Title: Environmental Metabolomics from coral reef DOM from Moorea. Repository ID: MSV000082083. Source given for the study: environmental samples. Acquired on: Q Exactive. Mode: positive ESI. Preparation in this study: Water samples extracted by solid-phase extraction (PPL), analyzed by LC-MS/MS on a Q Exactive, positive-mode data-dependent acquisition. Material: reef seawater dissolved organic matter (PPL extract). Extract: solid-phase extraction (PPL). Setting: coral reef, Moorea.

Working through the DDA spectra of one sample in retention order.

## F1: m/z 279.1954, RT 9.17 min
119.0856 4 C9H11+
131.0856 4 C10H11+
145.1013 22 C11H13+
159.1171 22 C12H15+
163.1119 4
173.1329 3
191.1068 15 C12H15O2+ (C5H12O lost)
201.1639 24 C15H21+ (C2H6O3 lost)
205.1228 9 C13H17O2+ (C4H10O lost)
205.1589 17 C14H21O+ (C3H6O2 lost)
219.0575 4
219.1747 7 C15H23O+ (C2H4O2 lost)
247.1695 100 C16H23O2+ (CH4O lost)
279.1949 15 precursor
Assignment: The ion is C17H27O3+. Estimated probability 1.00.

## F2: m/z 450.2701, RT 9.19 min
83.0493 4 C5H7O+
101.0599 7 C5H9O2+
111.0442 30 C6H7O2+
115.0755 6 C6H11O2+
129.0547 17 C6H9O3+
143.0704 11 C7H11O3+
147.0653 5 C6H11O4+
161.0811 8 C7H13O4+
183.1020 4
201.1123 23 C10H17O4+
215.1282 100 C11H19O4+
273.1698 42 C14H25O5+
401.2176 8 C20H33O8+ (CH7NO lost)
415.2336 10 C21H35O8+ (H2O + NH3 lost)
Assignment: Ion C21H40NO9+, likely [M+NH4]+ of C21H36O9; structure open. Estimated probability 0.99.

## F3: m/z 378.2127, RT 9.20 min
83.0493 3
97.0649 2
101.0598 4 C5H9O2+
111.0442 28 C6H7O2+
115.0755 10 C6H11O2+
129.0548 3
137.0599 2
143.0704 12 C7H11O3+
161.0812 2
169.0862 3
201.1123 100 C10H17O4+
Assignment: Ion C17H32NO8+, likely [M+NH4]+ of C17H28O8; structure open. Estimated probability 1.00.

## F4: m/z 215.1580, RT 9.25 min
83.0857 36 C6H11+
88.0217 24 C3H6NS+
116.0529 100 C5H10NS+ (C6H13N lost)
142.0686 11 C7H12NS+ (C4H11N lost)
215.1581 62 precursor
Assignment: Ion C11H23N2S+, likely [M+H]+ of C11H22N2S; structure open. Estimated probability 0.95.

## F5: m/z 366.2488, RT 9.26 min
83.0493 3
89.0598 4 C4H9O2+
101.0962 3
111.0442 15 C6H7O2+
115.0755 7 C6H11O2+
129.0547 5 C6H9O3+
143.0704 6 C7H11O3+
145.1224 2
155.0704 27 C8H11O3+
161.0810 4 C7H13O4+
187.0967 100 C9H15O4+
189.1486 3
207.1593 6 C10H23O4+
261.1333 8
Assignment: Ion C17H36NO7+, likely [M+NH4]+ of C17H32O7; structure open. Estimated probability 0.99.
Structure candidates for C17H32O7 [M+NH4]+, most likely first: CCCCOCCOCCOCCOC(=O)CCCCC(=O)OC (in silico) 15%; other 85%

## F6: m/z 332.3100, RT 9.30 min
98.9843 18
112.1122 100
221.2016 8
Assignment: Not annotated.

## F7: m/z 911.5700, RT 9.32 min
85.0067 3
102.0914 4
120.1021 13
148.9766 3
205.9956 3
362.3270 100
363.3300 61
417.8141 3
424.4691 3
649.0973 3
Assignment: Unknown.

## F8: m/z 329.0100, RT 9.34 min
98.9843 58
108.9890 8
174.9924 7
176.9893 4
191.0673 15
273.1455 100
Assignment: Unknown.

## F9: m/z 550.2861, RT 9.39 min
83.0493 7 C5H7O+
101.0598 9 C5H9O2+
111.0442 41 C6H7O2+
115.0756 6 C6H11O2+
129.0547 16 C6H9O3+
143.0704 9 C7H11O3+
161.0811 5 C7H13O4+
169.0862 10 C9H13O3+
187.0967 94 C9H15O4+
201.1123 100 C10H17O4+
227.1280 5 C12H19O4+
245.1389 4
373.1862 23 C18H29O8+
387.2020 27 C19H31O8+
Assignment: Ion C25H44NO12+, likely [M+NH4]+ of C25H40O12; structure open. Estimated probability 0.99.

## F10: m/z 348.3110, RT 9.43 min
88.0758 10 C4H10NO+
100.0758 3
102.0915 2
106.0864 4 C4H12NO2+
118.0863 100 C5H12NO2+
132.1020 2
144.1020 7 C7H14NO2+
162.1127 39 C7H16NO3+
330.3000 3
348.3114 91 precursor
Assignment: The ion is C19H42NO4+. Class: Organooxygen compounds. Estimated probability 1.00.

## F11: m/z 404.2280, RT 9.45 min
83.0493 6 C5H7O+
101.0598 18 C5H9O2+
111.0441 50 C6H7O2+
129.0547 34 C6H9O3+
147.0653 10 C6H11O4+
169.0861 8 C9H13O3+
183.1018 15 C10H15O3+
187.0966 100 C9H15O4+
201.1122 18 C10H17O4+
241.1436 32 C13H21O4+
259.1542 3
387.2018 71 C19H31O8+ (NH3 lost)
Assignment: Ion C19H34NO8+, likely [M+NH4]+ of C19H30O8; structure open. Estimated probability 1.00.

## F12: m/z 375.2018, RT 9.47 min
83.0493 12 C5H7O+
97.0649 9 C6H9O+
101.0597 3
111.0442 73 C6H7O2+
115.0755 100 C6H11O2+
129.0547 41 C6H9O3+
143.0704 50 C7H11O3+
147.0654 3
161.0811 62 C7H13O4+
183.1019 15 C10H15O3+
215.1282 83 C11H19O4+
261.0733 2
Assignment: The ion is C18H31O8+. Estimated probability 1.00.

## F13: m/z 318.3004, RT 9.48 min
86.0966 1
88.0758 41 C4H10NO+
113.0597 3 C6H9O2+
114.0914 6 C6H12NO+
116.1071 1
132.1020 25 C6H14NO2+
300.2903 2 C18H38NO2+ (H2O lost)
318.3003 100 precursor
Assignment: The ion is C18H40NO3+. Class: Organooxygen compounds. Estimated probability 1.00.

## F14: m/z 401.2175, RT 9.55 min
83.0493 7 C5H7O+
101.0599 36 C5H9O2+
111.0442 69 C6H7O2+
129.0548 76 C6H9O3+
147.0654 38 C6H11O4+
183.1019 33 C10H15O3+
201.1123 100 C10H17O4+
255.1592 6 C14H23O4+
311.1497 2
329.1593 3
401.2199 5 precursor
Assignment: The ion is C20H33O8+. Class: Carboxylic acids and derivatives. Estimated probability 1.00.

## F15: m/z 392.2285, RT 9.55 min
83.0493 2
111.0441 17 C6H7O2+
115.0754 7 C6H11O2+
129.0547 6 C6H9O3+
143.0705 10 C7H11O3+
161.0811 7 C7H13O4+
215.1281 100 C11H19O4+
Assignment: Ion C18H34NO8+, likely [M+NH4]+ of C18H30O8; structure open. Estimated probability 0.98.
Structure candidates for C18H30O8 [M+NH4]+, most likely first: COC(=O)CCCCC(=O)OCCCCOC(=O)CCCCC(=O)OC 27%; other 73%

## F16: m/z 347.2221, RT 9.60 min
81.0700 14 C6H9+
95.0856 14 C7H11+
107.0857 13 C8H11+
119.0857 11 C9H11+
121.1014 13 C9H13+
129.0184 11 C5H5O4+
161.0961 14 C11H13O+
251.1796 25 C19H23+ (C2H8O4 lost)
269.1903 28 C19H25O+ (C2H6O3 lost)
297.1848 13 C20H25O2+ (CH6O2 lost)
315.1593 19
315.1951 100 C20H27O3+ (CH4O lost)
317.2116 29 C20H29O3+ (CH2O lost)
347.2207 39 precursor
Assignment: Ion C21H31O4+, likely [M+H]+ of C21H30O4; structure open. Estimated probability 0.92.

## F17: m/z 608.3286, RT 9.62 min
83.0493 8 C5H7O+
101.0598 8 C5H9O2+
111.0442 62 C6H7O2+
129.0547 14 C6H9O3+
143.0704 13 C7H11O3+
169.0861 19 C9H13O3+
187.0967 33 C9H15O4+
201.1123 100 C10H17O4+
227.1281 12 C12H19O4+
245.1385 45 C12H21O5+
373.1862 15 C18H29O8+
387.2018 25 C19H31O8+
431.2279 9 C21H35O9+
573.2913 8 C28H45O12+ (H2O + NH3 lost)
Assignment: Ion C28H50NO13+, likely [M+NH4]+ of C28H46O13; structure open. Estimated probability 0.99.

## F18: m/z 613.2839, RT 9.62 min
111.0442 18 C6H7O2+
129.0547 4 C6H9O3+
169.0473 4 C6H10NaO4+
183.0630 9 C7H12NaO4+
187.0966 5 C9H15O4+
201.1122 10 C10H17O4+
227.0894 15 C9H16NaO5+
245.1385 5 C12H21O5+
267.1203 7 C12H20NaO5+
369.1524 26 C16H26NaO8+
409.1837 12 C19H30NaO8+
413.1786 27 C18H30NaO9+
453.2098 12 C21H34NaO9+
613.2839 100 precursor
Assignment: Ion C28H46NaO13+, likely [M+Na]+ of C28H46O13; structure open. Estimated probability 0.96.

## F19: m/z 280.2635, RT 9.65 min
79.0544 6 C6H7+
81.0701 11 C6H9+
82.0653 4 C5H8N+
83.0858 5 C6H11+
91.0543 5 C7H7+
93.0700 6 C7H9+
95.0856 11 C7H11+
97.1014 4 C7H13+
109.1014 5 C8H13+
119.0856 3 C9H11+
121.1013 5 C9H13+
250.2530 8 C17H32N+ (CH2O lost)
262.2529 6 C18H32N+ (H2O lost)
280.2639 100 precursor
Assignment: The ion is C18H34NO+. Estimated probability 0.98.

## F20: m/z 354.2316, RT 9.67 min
81.0701 14 C6H9+
83.0858 8 C6H11+
93.0700 3
95.0856 18 C7H11+
97.1013 5 C7H13+
109.1014 9 C8H13+
121.1014 2
123.1169 5 C9H15+
226.2532 18 C15H32N+
238.2533 9
256.2637 100 C16H34NO+ (H2O4S lost)
274.2740 4
336.2686 5
354.2292 16 precursor
Assignment: Ion C16H36NO5S+, likely [M+H]+ of C16H35NO5S; structure open. Estimated probability 0.95.

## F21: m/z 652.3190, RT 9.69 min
81.0701 13 C6H9+
84.0810 21
87.0444 23 C4H7O2+
95.0856 15 C7H11+
101.0599 17 C5H9O2+
107.0857 15 C8H11+
109.0648 15 C7H9O+
119.0856 13 C9H11+
121.1014 13 C9H13+
130.0864 84
155.0705 100 C8H11O3+
241.1079 12 C12H17O5+
259.1178 13 C12H19O6+
362.3263 30 C20H44NO4+
Assignment: The ion is C29H50NO15+. Class: Carboxylic acids and derivatives. Estimated probability 0.97.

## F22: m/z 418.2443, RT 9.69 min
83.0492 4
101.0597 17 C5H9O2+
111.0441 42 C6H7O2+
129.0546 57 C6H9O3+
147.0652 28 C6H11O4+
183.1016 51 C10H15O3+
201.1121 100 C10H17O4+
255.1590 27 C14H23O4+
401.2173 47 C20H33O8+ (NH3 lost)
Assignment: The ion is C20H36NO8+. Estimated probability 1.00.

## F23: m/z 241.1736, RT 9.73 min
77.0171 3
83.0857 16 C6H11+ (*C1CCCCC1)
100.1121 69 C6H14N+ (*NC1CCCCC1)
142.0688 3 C7H12NS+ (*C(=S)NC1CCCCC1)
159.0952 5 C7H15N2S+ (*NC(=S)NC1CCCCC1)
171.0655 2
241.1737 100 precursor
Assignment: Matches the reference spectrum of N,N'-Dicyclohexylthiourea. Formula C13H24N2S, ion [M+H]+, structure S=C(NC1CCCCC1)NC1CCCCC1.

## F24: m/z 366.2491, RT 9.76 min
81.0701 7 C6H9+
93.0700 4 C7H9+
95.0856 5 C7H11+
97.0650 3
97.1014 4
99.0441 5 C5H7O2+
111.1169 5 C8H15+
117.0547 100 C5H9O3+
121.1012 9 C9H13+
139.1119 31 C9H15O+
161.0811 23 C7H13O4+
171.1382 24 C10H19O2+
183.1382 39 C11H19O2+
219.1384 3
Assignment: Ion C17H36NO7+, likely [M+NH4]+ of C17H32O7; structure open. Class: Carboxylic acids and derivatives. Estimated probability 0.97.

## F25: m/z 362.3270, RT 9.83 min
75.0444 2 C3H7O2+
85.1013 1 C6H13+
88.0758 4 C4H10NO+
102.0914 8 C5H12NO+
114.0914 1
118.0864 3 C5H12NO2+
120.1020 19 C5H14NO2+
132.1020 6 C6H14NO2+
176.1283 2 C8H18NO3+
200.1285 1
318.3004 2 C18H40NO3+ (C2H4O lost)
330.3014 1
345.1699 1
362.3262 100 precursor
Assignment: The ion is C20H44NO4+. Estimated probability 1.00.

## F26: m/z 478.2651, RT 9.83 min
83.0493 5 C5H7O+
97.0649 8 C6H9O+
101.0598 100 C5H9O2+
111.0442 24 C6H7O2+
115.0755 24 C6H11O2+
129.0548 16 C6H9O3+
143.0705 20 C7H11O3+
161.0811 20 C7H13O4+
183.1018 16 C10H15O3+
201.1122 11 C10H17O4+
215.1282 67 C11H19O4+
241.1436 4
301.1646 40 C15H25O6+
401.2180 6 C20H33O8+ (C2H7NO2 lost)
Assignment: Ion C22H40NO10+, likely [M+NH4]+ of C22H36O10; structure open. Estimated probability 0.98.

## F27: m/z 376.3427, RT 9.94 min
75.0444 2 C3H7O2+
85.1014 1 C6H13+
88.0758 3 C4H10NO+
102.0915 15 C5H12NO+
114.0914 1 C6H12NO+
116.1072 1 C6H14NO+
118.0863 1 C5H12NO2+
132.1019 1 C6H14NO2+
134.1177 11 C6H16NO2+
146.1178 1 C7H16NO2+
156.1386 2 C9H18NO+
318.3009 1 C18H40NO3+ (C3H6O lost)
332.3163 1 C19H42NO3+ (C2H4O lost)
376.3437 100 precursor
Assignment: The ion is C21H46NO4+. Estimated probability 1.00.

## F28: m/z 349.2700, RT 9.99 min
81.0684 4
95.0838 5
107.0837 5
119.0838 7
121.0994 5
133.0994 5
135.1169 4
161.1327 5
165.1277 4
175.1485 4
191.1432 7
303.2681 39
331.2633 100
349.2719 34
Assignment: Not annotated.

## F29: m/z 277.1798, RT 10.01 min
81.0701 12 C6H9+
89.0599 6
109.0649 6 C7H9O+
111.0442 12 C6H7O2+
137.0599 100 C8H9O2+
147.0442 13 C9H7O2+
147.1170 6 C11H15+
161.0963 6 C11H13O+
165.0549 16 C9H9O3+
175.1120 5 C12H15O+
203.1797 6 C15H23+ (C2H2O3 lost)
221.1176 7 C13H17O3+ (C4H8 lost)
231.1746 8 C16H23O+ (CH2O2 lost)
277.1822 6 precursor
Assignment: The ion is C17H25O3+. Estimated probability 1.00.

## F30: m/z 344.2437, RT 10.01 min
81.0701 4 C6H9+
111.0441 10 C6H7O2+
135.1169 4 C10H15+
137.0598 63 C8H9O2+
147.1169 5 C11H15+
161.0962 5 C11H13O+
175.1119 4 C12H15O+
203.1796 8 C15H23+
213.1640 3
231.1745 14 C16H23O+
249.1850 15 C16H25O2+ (C2H9NO3 lost)
277.1797 100 C17H25O3+ (CH9NO2 lost)
295.1902 46 C17H27O4+ (CH7NO lost)
309.2057 6 C18H29O4+ (H2O + NH3 lost)
Assignment: The ion is C18H34NO5+. Estimated probability 1.00.

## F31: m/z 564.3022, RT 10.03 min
83.0493 4 C5H7O+
97.0649 3
101.0598 47 C5H9O2+
111.0441 30 C6H7O2+
115.0754 12 C6H11O2+
129.0547 10 C6H9O3+
143.0704 11 C7H11O3+
161.0811 4 C7H13O4+
169.0862 7 C9H13O3+
201.1123 100 C10H17O4+
227.1279 3
287.1490 3
301.1644 20 C15H25O6+
387.2018 22 C19H31O8+
Assignment: Ion C26H46NO12+, likely [M+NH4]+ of C26H42O12; structure open. Estimated probability 0.95.

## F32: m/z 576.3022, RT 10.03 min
83.0493 7 C5H7O+
95.0856 3
101.0598 10 C5H9O2+
111.0442 39 C6H7O2+
129.0547 16 C6H9O3+
147.0654 4
169.0862 19 C9H13O3+
187.0967 100 C9H15O4+
221.1539 4 C14H21O2+
227.1282 21 C12H19O4+
245.1387 3
373.1863 25 C18H29O8+
501.2350 4
559.2756 63 C27H43O12+ (NH3 lost)
Assignment: Ion C27H46NO12+, likely [M+NH4]+ of C27H42O12; structure open. Estimated probability 0.92.

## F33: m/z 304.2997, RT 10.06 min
91.0543 36 C7H7+
212.2375 21 C14H30N+ (C7H8 lost)
304.2997 100 precursor
Assignment: Benzododecinium, CCCCCCCCCCCC[N+](C)(C)Cc1ccccc1 or a close isomer (C21H38N, [M]+). Class: Benzene and substituted derivatives. Estimated probability 0.97.
Structure candidates for C21H38N [M]+, most likely first: Benzododecinium, CCCCCCCCCCCC[N+](C)(C)Cc1ccccc1 97%; other 3%
